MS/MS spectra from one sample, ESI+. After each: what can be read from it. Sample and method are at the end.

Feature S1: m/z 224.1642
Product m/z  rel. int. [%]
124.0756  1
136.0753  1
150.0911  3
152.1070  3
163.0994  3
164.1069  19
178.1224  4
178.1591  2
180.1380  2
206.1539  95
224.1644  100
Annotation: Ion C13H22NO2+, likely [M+H]+ of C13H21NO2; structure open. Confidence 0.86. Retention 12.6 min.
Annotated peaks: 164.1069 C10H14NO+ (loss of C3H8O); 178.1224 C11H16NO+ (loss of C2H6O); 206.1539 C13H20NO+ (loss of H2O); 224.1644 C13H22NO2+ (precursor)

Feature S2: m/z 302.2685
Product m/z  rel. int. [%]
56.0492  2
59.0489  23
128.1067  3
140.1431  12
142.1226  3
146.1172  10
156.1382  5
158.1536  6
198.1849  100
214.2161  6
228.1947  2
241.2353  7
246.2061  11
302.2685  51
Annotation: Ion formula C17H36NO3+; adduct and structure open. Confidence 0.93. Retention 12.9 min.
Annotated peaks: 59.0489 C3H7O+; 140.1431 C9H18N+ (loss of C8H18O3); 146.1172 C7H16NO2+ (loss of C10H20O); 156.1382 C9H18NO+ (loss of C8H18O2); 158.1536 C9H20NO+ (loss of C8H16O2); 198.1849 C12H24NO+ (loss of C5H12O2); 214.2161 C13H28NO+ (loss of C4H8O2); 246.2061 C13H28NO3+ (loss of C4H8); 302.2685 C17H36NO3+ (precursor)

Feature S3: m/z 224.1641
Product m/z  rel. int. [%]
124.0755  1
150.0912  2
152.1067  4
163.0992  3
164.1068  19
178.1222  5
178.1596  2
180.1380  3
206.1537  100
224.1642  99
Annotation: Ion C13H22NO2+, likely [M+H]+ of C13H21NO2; structure open. Confidence 0.85. Retention 13.0 min.
Annotated peaks: 164.1068 C10H14NO+ (loss of C3H8O); 178.1222 C11H16NO+ (loss of C2H6O); 206.1537 C13H20NO+ (loss of H2O); 224.1642 C13H22NO2+ (precursor)

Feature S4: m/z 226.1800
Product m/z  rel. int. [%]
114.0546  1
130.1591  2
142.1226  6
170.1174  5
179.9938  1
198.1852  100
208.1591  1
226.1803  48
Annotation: Ion formula C13H24NO2+; adduct and structure open. Confidence 1.00. Retention 12.7 min.
Annotated peaks: 142.1226 C8H16NO+ (loss of C5H8O); 170.1174 C9H16NO2+ (loss of C4H8); 198.1852 C12H24NO+ (loss of CO); 226.1803 C13H24NO2+ (precursor)

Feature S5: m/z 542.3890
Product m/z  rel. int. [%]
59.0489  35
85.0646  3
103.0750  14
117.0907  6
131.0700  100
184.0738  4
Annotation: Ion C26H56NO10+, likely [M+NH4]+ of C26H52O10; structure open. Confidence 0.86. Retention 13.0 min.
Annotated peaks: 59.0489 C3H7O+; 103.0750 C5H11O2+; 117.0907 C6H13O2+; 131.0700 C6H11O3+

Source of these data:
Source given for the study: environmental samples
Acquired on: Q Exactive
Preparation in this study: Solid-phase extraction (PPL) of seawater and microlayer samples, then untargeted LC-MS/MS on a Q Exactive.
Sample: setting: seaspray mesocosm; extract: solid-phase extraction (PPL); material: dissolved organic matter
Project: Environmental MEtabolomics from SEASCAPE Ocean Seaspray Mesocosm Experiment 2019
